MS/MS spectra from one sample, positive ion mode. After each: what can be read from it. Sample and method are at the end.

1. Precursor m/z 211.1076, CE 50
70.0651   0.89 (C4H8N+) / 72.0807   0.10 (C4H10N+) / 77.9292   0.07 / 86.0964   0.17 (C5H12N+) / 98.0599   1.00 (C5H8NO+) / 111.0553   0.22 (C5H7N2O+) /
183.1513   0.08 / 211.1062   0.10 (C10H15N2O3+ precursor)
Interpretation: Composition C10H15N2O3+; not identified further. Confidence 0.99. It comes off at 0.4 min.
Chance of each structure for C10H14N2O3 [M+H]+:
Cyclic-Pro-hyp, O=C1C2CC(O)CN2C(=O)C2CCCN12, p=10%
other, p=90%

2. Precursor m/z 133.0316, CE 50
44.9793   0.34 (CHS+ (loss of C4H8O2)) / 53.0384   0.09 (C4H5+ (loss of CH4O2S)) / 57.0336   0.16 (C3H5O+ (loss of C2H4OS)) / 61.0106   0.97 (C2H5S+ (loss of C3H4O2)) / 85.0109   0.10 (C4H5S+ (loss of CH4O2)) / 85.0280   0.08 (C4H5O2+ (loss of CH4S)) /
86.0962   0.10 / 87.0262   1.00 (C4H7S+ (loss of CH2O2)) / 87.1000   0.20 / 133.0319   0.35 (C5H9O2S+ precursor)
Interpretation: Formula only (level 4): ion C5H9O2S+; adduct uncertain. It comes off at 0.4 min.

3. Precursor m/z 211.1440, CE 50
70.0650   0.97 (C4H8N+) / 84.9670   0.07 / 86.0964   0.13 (C5H12N+) / 95.8633   0.07 / 98.0600   1.00 (C5H8NO+) / 111.0550   0.19 (C5H7N2O+) /
211.1451   0.18 (C11H19N2O2+ precursor)
Interpretation: Composition C11H19N2O2+; not identified further. Likely class: Carboxylic acids and derivatives. Confidence 1.00. It comes off at 0.4 min.

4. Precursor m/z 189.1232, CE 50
44.0496   0.31 (C2H6N+) / 69.0698   0.36 (C5H9+) / 72.0809   0.82 (C4H10N+) / 86.0965   1.00 (C5H12N+) / 133.8855   0.33
Interpretation: Likely formula C8H16N2O3 ([M+H]+, ion C8H17N2O3+). Likely class: Carboxylic acids and derivatives. Confidence 0.99. It comes off at 0.4 min.

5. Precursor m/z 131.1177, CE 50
46.0288   0.39 (CH4NO+ (loss of C5H11N)) / 58.0286   0.26 (C2H4NO+ (loss of C4H11N)) / 69.0699   0.42 (C5H9+ (loss of CH6N2O)) / 84.0659   0.12 / 85.0479   0.22 / 85.0843   0.23 /
86.0963   1.00 (C5H12N+ (loss of CH3NO)) / 103.0546   0.28 / 114.0916   0.43 (C6H12NO+ (loss of NH3)) / 131.1179   0.31 (C6H15N2O+ precursor)
Interpretation: Likely formula C6H14N2O ([M+H]+, ion C6H15N2O+). Likely class: Carboxylic acids and derivatives. Confidence 0.97. It comes off at 0.4 min.
Chance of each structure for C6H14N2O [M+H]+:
N-(5-aminopentyl)formamide, NCCCCCNC=O, p=45%
other, p=55%

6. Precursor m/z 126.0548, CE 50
70.0651   0.54 (C4H8N+ (loss of C2O2)) / 98.0599   0.28 (C5H8NO+ (loss of CO)) / 124.1144   0.24 / 126.0550   1.00 (C6H8NO2+ precursor)
Interpretation: Composition C6H8NO2+; not identified further. Confidence 0.99. It comes off at 0.4 min.

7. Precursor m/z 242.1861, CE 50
73.9864   0.17 / 84.0808   0.55 (C5H10N+) / 85.0397   0.30 (C3H5N2O+) / 86.0968   0.52 (C5H12N+) / 96.0808   0.15 (C6H10N+) / 112.0754   0.19 (C6H10NO+) /
113.0341   0.18 (C4H5N2O2+) / 129.1019   0.20 (C6H13N2O+) / 141.1023   0.56 (C7H13N2O+) / 174.9767   0.18 / 197.1653   0.30 (C11H21N2O+ (loss of CH3NO)) / 225.1600   1.00 (C12H21N2O2+ (loss of NH3)) /
242.1851   0.18 (C12H24N3O2+ precursor)
Interpretation: Likely formula C12H23N3O2 ([M+H]+, ion C12H24N3O2+). Confidence 0.71. It comes off at 0.4 min.
Chance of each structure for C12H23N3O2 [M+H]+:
3-(4-aminobutyl)-6-(2-methylpropyl)piperazine-2,5-dione, CC(C)CC1NC(=O)C(CCCCN)NC1=O, p=22%
3-(4-aminobutyl)-6-[(2S)-butan-2-yl]piperazine-2,5-dione, CCC(C)C1NC(=O)C(CCCCN)NC1=O (in silico), p=10%
other, p=68%

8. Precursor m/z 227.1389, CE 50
58.0651   0.66 (C3H8N+) / 68.0495   0.96 (C4H6N+) / 70.0649   0.97 (C4H8N+) / 72.0805   0.43 (C4H10N+) / 75.9645   0.36 / 86.0969   0.98 (C5H12N+) /
153.1390   1.00 (C9H17N2+ (loss of C2H2O3))
Interpretation: Likely formula C11H18N2O3 ([M+H]+, ion C11H19N2O3+). Likely class: Carboxylic acids and derivatives. Confidence 0.94. It comes off at 0.4 min.
Chance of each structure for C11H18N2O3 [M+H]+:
cyclo(L-Leu-L-4-Hyp), CC(C)CC1NC(=O)C2CC(O)CN2C1=O, p=12%
CC(C)CC1NC(=O)C2C(O)CCN2C1=O, p=10%
CCC(C)C1NC(=O)C2C(O)CCN2C1=O, p=7%
CCC(C)C1NC(=O)C2CCC(O)N2C1=O, p=4%
Staphyloamide A, CCC(C)C1NC(=O)C2(O)CCCN2C1=O, p=4%
other, p=63%

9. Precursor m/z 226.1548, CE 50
54.9916   0.12 / 69.9875   0.13 / 70.0650   0.61 (C4H8N+) / 84.0807   0.31 (C5H10N+) / 124.1277   0.13 / 125.0705   0.64 (C6H9N2O+) /
154.0735   0.19 (C7H10N2O2+•) / 202.2551   0.14 / 209.1284   1.00 (C11H17N2O2+ (loss of NH3)) / 226.1551   0.20 (C11H20N3O2+ precursor)
Interpretation: Composition C11H20N3O2+; not identified further. Likely class: Carboxylic acids and derivatives. Confidence 0.99. It comes off at 0.4 min.

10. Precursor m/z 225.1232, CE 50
50.9892   0.26 / 61.9724   0.29 / 84.0444   1.00 (C4H6NO+) / 86.0963   0.59 (C5H12N+) / 98.0600   0.60 (C5H8NO+) / 111.0554   0.49 (C5H7N2O+) /
196.1245   0.25
Interpretation: Composition C11H17N2O3+; not identified further. Confidence 0.99. It comes off at 0.4 min.

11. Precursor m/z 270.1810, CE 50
55.0556   0.32 / 84.0810   0.97 (C5H10N+) / 86.0963   0.71 (C5H12N+) / 112.0757   1.00 (C6H10NO+) / 141.1018   0.67 (C7H13N2O+) / 197.1635   0.52 /
211.1447   0.54 (C11H19N2O2+ (loss of C2H5NO)) / 225.1609   0.92
Interpretation: Composition C13H24N3O3+; not identified further. Likely class: Carboxylic acids and derivatives. Confidence 0.94. It comes off at 0.4 min.

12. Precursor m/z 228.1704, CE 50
70.0650   0.49 (C4H8N+) / 72.0806   0.36 (C4H10N+) / 84.0808   0.56 (C5H10N+) / 85.0405   0.24 (C3H5N2O+) / 99.0553   0.29 (C4H7N2O+) / 99.0920   0.34 (C5H11N2+) /
112.0758   0.27 (C6H10NO+) / 127.0868   0.34 (C6H11N2O+) / 183.1126   0.27 (C9H15N2O2+ (loss of C2H7N)) / 183.1497   0.30 (C10H19N2O+ (loss of CH3NO)) / 211.1442   1.00 (C11H19N2O2+ (loss of NH3))
Interpretation: Composition C11H22N3O2+; not identified further. Confidence 0.97. It comes off at 0.4 min.

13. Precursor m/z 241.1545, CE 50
55.0542   0.35 (C4H7+) / 70.0651   0.39 (C4H8N+) / 72.0808   1.00 (C4H10N+) / 76.9282   0.22 / 82.0652   0.23 (C5H8N+) / 86.0965   0.51 (C5H12N+) /
142.1692   0.23
Interpretation: Composition C12H21N2O3+; not identified further. Likely class: Carboxylic acids and derivatives. Confidence 1.00. It comes off at 0.4 min.

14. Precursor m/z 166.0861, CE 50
73.0303   0.01 / 79.0543   0.03 (C6H7+ (loss of C3H5NO2)) / 91.0542   0.01 (C7H7+ (loss of C2H5NO2)) / 93.0700   0.03 (C7H9+ (loss of C2H3NO2)) / 103.0541   0.13 (C8H7+ (loss of CH5NO2)) / 107.0492   0.02 (C7H7O+ (loss of C2H5NO)) /
120.0807   1.00 (C8H10N+ (loss of CH2O2)) / 131.0490   0.02 (C9H7O+ (loss of H2O + NH3))
Interpretation: [M+H]+, C9H11NO2, c1(CC(N)C(=O)O)ccccc1, Phenylalanine [level 2] No standard was run, so an isomer is possible. Compound class: Carboxylic acids and derivatives. It comes off at 0.4 min.

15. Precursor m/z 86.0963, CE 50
41.0385   0.09 (C3H5+ (loss of C2H7N)) / 42.0338   0.02 (C2H4N+ (loss of C3H8)) / 43.0542   0.10 (C3H7+ (loss of C2H5N)) / 44.0494   0.31 (C2H6N+ (loss of C3H6)) / 57.0572   0.03 / 58.0650   0.01 (C3H8N+ (loss of C2H4)) /
69.0698   0.14 (C5H9+ (loss of NH3)) / 86.0963   1.00 (C5H12N+ precursor)
Interpretation: Composition C5H12N+; not identified further. Possibly formed in the source. Confidence 1.00. It comes off at 0.4 min.

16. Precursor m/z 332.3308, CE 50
58.0650   0.40 (C3H8N+) / 91.0542   1.00 (C7H7+) / 240.2685   0.24 (C16H34N+ (loss of C7H8)) / 332.3310   0.38 (C23H42N+ precursor)
Interpretation: [M]+ of C23H42N: Benzyl-dimethyl-tetradecylammonium, CCCCCCCCCCCCCC[N+](C)(C)Cc1ccccc1, or an isomer much like it. Likely class: Benzene and substituted derivatives. Confidence 0.97. It comes off at 0.4 min.
Chance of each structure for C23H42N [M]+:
Benzyl-dimethyl-tetradecylammonium, CCCCCCCCCCCCCC[N+](C)(C)Cc1ccccc1, p=97%
other, p=3%

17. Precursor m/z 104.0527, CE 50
56.0494   1.00 (C3H6N+ (loss of CH4S)) / 57.0335   0.05 / 58.0651   0.10 (C3H8N+ (loss of CH2S)) / 60.0807   0.06 (C3H10N+ (loss of CS)) / 61.0106   0.68 (C2H5S+ (loss of C2H5N)) / 87.0440   0.04
Interpretation: Composition C4H10NS+; not identified further. Possibly formed in the source. Confidence 1.00. It comes off at 0.4 min.

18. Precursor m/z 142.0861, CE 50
57.0795   0.10 / 70.0651   1.00 (C4H8N+ (loss of C3H4O2)) / 96.0811   0.35 (C6H10N+ (loss of CH2O2)) / 99.9603   0.11 / 114.0915   0.15 (C6H12NO+ (loss of CO)) / 142.0862   0.61 (C7H12NO2+ precursor)
Interpretation: Composition C7H12NO2+; not identified further. Confidence 1.00. It comes off at 0.4 min.
Chance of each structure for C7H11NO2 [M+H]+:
CC1OC(=O)C2CCCN12, p=14%
other, p=86%

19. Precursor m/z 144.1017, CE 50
55.0544   0.09 (C4H7+ (loss of C3H7NO2)) / 68.9484   0.07 / 70.0650   0.50 (C4H8N+ (loss of C3H6O2)) / 96.9058   0.09 / 98.0600   0.54 (C5H8NO+ (loss of C2H6O)) / 98.0964   1.00 (C6H12N+ (loss of CH2O2)) /
120.1142   0.07 / 125.0955   0.08 / 144.1022   0.22 (C7H14NO2+ precursor)
Interpretation: Composition C7H14NO2+; not identified further. Confidence 1.00. It comes off at 0.4 min.

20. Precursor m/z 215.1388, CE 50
70.0650   1.00 (C4H8N+) / 72.0808   0.02 / 132.0655   0.03 / 187.1224   0.01 / 215.1392   0.03 (C10H19N2O3+ precursor)
Interpretation: Likely formula C10H18N2O3 ([M+H]+, ion C10H19N2O3+). Likely class: Carboxylic acids and derivatives. Confidence 0.98. It comes off at 0.4 min.
Chance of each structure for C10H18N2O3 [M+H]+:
H-Pro-Val-OH, CC(C)C(NC(=O)C1CCCN1)C(=O)O, p=17%
other, p=83%

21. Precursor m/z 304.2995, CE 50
58.0650   0.40 (C3H8N+) / 59.9960   0.01 / 85.9023   0.02 / 91.0541   1.00 (C7H7+) / 98.1117   0.02 / 178.1845   0.02 /
212.2371   0.22 (C14H30N+ (loss of C7H8)) / 304.2997   0.32 (C21H38N+ precursor)
Interpretation: Composition C21H38N+; not identified further. Likely class: Benzene and substituted derivatives. Confidence 1.00. It comes off at 0.4 min.

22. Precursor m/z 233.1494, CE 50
56.0493   0.33 (C3H6N+) / 74.0601   1.00 (C3H8NO+) / 86.0962   0.47 (C5H12N+) / 117.8444   0.24 / 126.8953   0.25 / 169.1704   0.26 /
201.7624   0.24
Interpretation: Likely formula C10H20N2O4 ([M+H]+, ion C10H21N2O4+). Likely class: Carboxylic acids and derivatives. Confidence 0.95. It comes off at 0.4 min.
Chance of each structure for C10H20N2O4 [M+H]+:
Threonylleucine, CC(C)CC(NC(=O)C(N)C(C)O)C(=O)O, p=11%
Thr-Ile, CCC(C)C(NC(=O)C(N)C(C)O)C(=O)O, p=5%
other, p=84%

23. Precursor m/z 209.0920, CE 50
70.0650   1.00 (C4H8N+) / 84.0443   0.33 (C4H6NO+) / 109.9662   0.15 / 181.0968   0.23 (C9H13N2O2+ (loss of CO)) / 182.1551   0.14
Interpretation: Composition C10H13N2O3+; not identified further. Confidence 0.94. It comes off at 0.4 min.
Chance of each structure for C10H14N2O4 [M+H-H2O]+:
PyroGlu-Pro, O=C1CCC(C(=O)N2CCCC2C(=O)O)N1, p=15%
other, p=85%

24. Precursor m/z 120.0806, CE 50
42.0338   0.02 (C2H4N+ (loss of C6H6)) / 56.0494   0.19 (C3H6N+ (loss of C5H4)) / 74.0599   0.19 / 91.0540   0.05 (C7H7+ (loss of CH3N)) / 92.0439   0.01 / 93.0698   0.09 (C7H9+ (loss of HCN)) /
95.0488   0.02 / 101.8569   0.01 / 102.0547   0.04 / 103.0541   0.50 (C8H7+ (loss of NH3)) / 105.0444   0.03 / 120.0806   1.00 (C8H10N+ precursor)
Interpretation: Composition C8H10N+; not identified further. Possibly formed in the source. Confidence 1.00. It comes off at 0.4 min.

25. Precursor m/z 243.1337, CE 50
70.0651   0.49 (C4H8N+) / 84.0443   0.36 (C4H6NO+) / 84.0808   0.61 (C5H10N+) / 86.0963   0.44 (C5H12N+) / 98.0597   1.00 (C5H8NO+) / 98.0962   0.83 (C6H12N+) /
197.1292   0.19 (C10H17N2O2+ (loss of CH2O2)) / 207.1840   0.13
Interpretation: Composition C11H19N2O4+; not identified further. Confidence 0.99. It comes off at 0.5 min.

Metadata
Organism or sample type: Escherichia coli
Mass spectrometer: Thermo Orbitrap Exploris 240
Treatment: untreated growth control
Time: 4 h
Material: culture supernatant
Strain: clinical isolate
Study: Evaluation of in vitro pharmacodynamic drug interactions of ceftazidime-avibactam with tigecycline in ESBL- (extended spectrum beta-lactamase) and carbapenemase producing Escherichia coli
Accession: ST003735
